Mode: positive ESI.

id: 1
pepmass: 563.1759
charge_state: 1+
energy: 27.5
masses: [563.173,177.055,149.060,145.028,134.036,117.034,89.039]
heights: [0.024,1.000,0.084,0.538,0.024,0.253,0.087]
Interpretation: Ion formula C27H31O13+; adduct and structure open.
Assigned peaks: m/z 563.173 C27H31O13+ precursor; m/z 177.055 C10H9O3+; m/z 149.060 C9H9O2+; m/z 145.028 C9H5O2+; m/z 117.034 C8H5O+; m/z 89.039 C7H5+

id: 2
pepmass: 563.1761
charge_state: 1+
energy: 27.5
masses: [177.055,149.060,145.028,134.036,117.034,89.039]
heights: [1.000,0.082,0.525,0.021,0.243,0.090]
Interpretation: Ion formula C27H31O13+; adduct and structure open.
Assigned peaks: m/z 177.055 C10H9O3+; m/z 149.060 C9H9O2+; m/z 145.028 C9H5O2+; m/z 117.034 C8H5O+; m/z 89.039 C7H5+

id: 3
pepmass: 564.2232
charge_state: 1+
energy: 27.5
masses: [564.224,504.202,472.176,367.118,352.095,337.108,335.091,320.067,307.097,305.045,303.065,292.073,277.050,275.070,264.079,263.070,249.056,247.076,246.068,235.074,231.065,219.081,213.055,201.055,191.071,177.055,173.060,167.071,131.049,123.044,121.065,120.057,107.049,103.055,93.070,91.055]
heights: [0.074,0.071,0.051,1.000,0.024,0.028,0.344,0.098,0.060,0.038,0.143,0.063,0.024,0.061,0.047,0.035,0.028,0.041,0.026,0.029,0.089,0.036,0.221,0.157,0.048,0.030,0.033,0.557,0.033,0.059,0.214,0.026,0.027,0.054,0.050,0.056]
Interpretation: Ion formula C31H34NO9+; adduct and structure open.
Assigned peaks: m/z 564.224 C31H34NO9+ precursor; m/z 504.202 C29H30NO7+ loss of C2H4O2; m/z 472.176 C28H26NO6+ loss of C3H8O3; m/z 367.118 C21H19O6+; m/z 335.091 C20H15O5+; m/z 307.097 C19H15O4+; m/z 303.065 C19H11O4+; m/z 247.076 C17H11O2+; m/z 231.065 C13H11O4+; m/z 213.055 C13H9O3+; m/z 201.055 C12H9O3+; m/z 191.071 C11H11O3+; m/z 167.071 C9H11O3+; m/z 123.044 C7H7O2+; m/z 121.065 C8H9O+; m/z 103.055 C8H7+; m/z 93.070 C7H9+; m/z 91.055 C7H7+

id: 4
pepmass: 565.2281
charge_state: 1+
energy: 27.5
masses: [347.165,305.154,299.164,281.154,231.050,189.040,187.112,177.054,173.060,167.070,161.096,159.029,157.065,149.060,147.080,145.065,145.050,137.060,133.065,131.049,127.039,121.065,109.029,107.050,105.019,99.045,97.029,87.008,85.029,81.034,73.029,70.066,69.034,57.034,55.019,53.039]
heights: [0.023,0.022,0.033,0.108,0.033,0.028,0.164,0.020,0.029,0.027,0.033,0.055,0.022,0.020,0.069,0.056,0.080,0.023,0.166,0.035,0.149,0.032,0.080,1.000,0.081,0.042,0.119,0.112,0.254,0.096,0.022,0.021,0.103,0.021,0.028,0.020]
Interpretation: Ion formula C28H37O12+; adduct and structure open.
Assigned peaks: m/z 281.154 C19H21O2+; m/z 187.112 C13H15O+; m/z 159.029 C6H7O5+; m/z 147.080 C10H11O+; m/z 145.065 C10H9O+; m/z 145.050 C6H9O4+; m/z 133.065 C9H9O+; m/z 127.039 C6H7O3+; m/z 109.029 C6H5O2+; m/z 107.050 C7H7O+; m/z 105.019 C3H5O4+; m/z 99.045 C5H7O2+; m/z 97.029 C5H5O2+; m/z 87.008 C3H3O3+; m/z 85.029 C4H5O2+; m/z 81.034 C5H5O+; m/z 69.034 C4H5O+

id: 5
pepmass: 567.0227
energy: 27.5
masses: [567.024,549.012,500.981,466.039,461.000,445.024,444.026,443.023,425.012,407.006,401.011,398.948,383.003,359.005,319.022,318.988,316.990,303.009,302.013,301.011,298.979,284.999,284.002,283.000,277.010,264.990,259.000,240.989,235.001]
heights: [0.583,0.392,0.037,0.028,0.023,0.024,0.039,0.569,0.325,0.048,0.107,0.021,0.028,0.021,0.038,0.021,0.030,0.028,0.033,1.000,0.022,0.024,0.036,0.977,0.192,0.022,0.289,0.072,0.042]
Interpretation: Unassigned.

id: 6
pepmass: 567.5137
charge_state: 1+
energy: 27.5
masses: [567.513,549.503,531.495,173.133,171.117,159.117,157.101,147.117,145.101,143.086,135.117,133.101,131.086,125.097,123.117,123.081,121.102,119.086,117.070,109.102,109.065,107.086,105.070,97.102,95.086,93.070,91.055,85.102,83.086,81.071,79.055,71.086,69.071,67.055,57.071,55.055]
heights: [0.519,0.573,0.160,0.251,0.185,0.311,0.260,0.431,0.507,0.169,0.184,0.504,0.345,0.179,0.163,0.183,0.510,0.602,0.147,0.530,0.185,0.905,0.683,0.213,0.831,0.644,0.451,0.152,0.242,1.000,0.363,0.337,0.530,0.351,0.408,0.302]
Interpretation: Formula only (level 4): C39H66O2, [M+H]+.
Assigned peaks: m/z 567.513 C39H67O2+ precursor; m/z 549.503 C39H65O+ loss of H2O; m/z 531.495 C39H63+ loss of 2 H2O; m/z 173.133 C13H17+; m/z 171.117 C13H15+; m/z 159.117 C12H15+; m/z 157.101 C12H13+; m/z 147.117 C11H15+; m/z 145.101 C11H13+; m/z 143.086 C11H11+; m/z 135.117 C10H15+; m/z 133.101 C10H13+; m/z 131.086 C10H11+; m/z 125.097 C8H13O+; m/z 123.117 C9H15+; m/z 123.081 C8H11O+; m/z 121.102 C9H13+; m/z 119.086 C9H11+; m/z 117.070 C9H9+; m/z 109.102 C8H13+; m/z 109.065 C7H9O+; m/z 107.086 C8H11+; m/z 105.070 C8H9+; m/z 97.102 C7H13+; m/z 95.086 C7H11+; m/z 93.070 C7H9+; m/z 91.055 C7H7+; m/z 85.102 C6H13+; m/z 83.086 C6H11+; m/z 81.071 C6H9+; m/z 79.055 C6H7+; m/z 71.086 C5H11+; m/z 69.071 C5H9+; m/z 67.055 C5H7+; m/z 57.071 C4H9+; m/z 55.055 C4H7+

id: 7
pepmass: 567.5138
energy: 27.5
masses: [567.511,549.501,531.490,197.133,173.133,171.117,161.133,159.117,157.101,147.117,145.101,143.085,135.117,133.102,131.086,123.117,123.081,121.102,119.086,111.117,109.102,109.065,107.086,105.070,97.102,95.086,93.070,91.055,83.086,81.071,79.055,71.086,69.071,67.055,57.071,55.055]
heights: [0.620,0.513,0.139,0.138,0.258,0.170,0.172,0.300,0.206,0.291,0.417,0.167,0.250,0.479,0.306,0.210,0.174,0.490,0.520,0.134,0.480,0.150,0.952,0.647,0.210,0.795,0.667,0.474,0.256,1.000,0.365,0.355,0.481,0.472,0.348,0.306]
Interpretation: No confident match or formula.

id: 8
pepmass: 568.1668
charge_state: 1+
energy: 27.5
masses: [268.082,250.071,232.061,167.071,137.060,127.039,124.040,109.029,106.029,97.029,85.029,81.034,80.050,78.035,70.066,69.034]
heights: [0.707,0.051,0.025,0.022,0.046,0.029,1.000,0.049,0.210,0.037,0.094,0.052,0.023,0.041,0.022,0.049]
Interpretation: Ion formula C25H30NO14+; adduct and structure open.
Assigned peaks: m/z 268.082 C12H14NO6+; m/z 250.071 C12H12NO5+; m/z 137.060 C8H9O2+; m/z 124.040 C6H6NO2+; m/z 109.029 C6H5O2+; m/z 106.029 C6H4NO+; m/z 85.029 C4H5O2+; m/z 81.034 C5H5O+; m/z 78.035 C5H4N+; m/z 69.034 C4H5O+

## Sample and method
Organism listed for the study: Bassia scoparia
Acquired on: Q Exactive
Study: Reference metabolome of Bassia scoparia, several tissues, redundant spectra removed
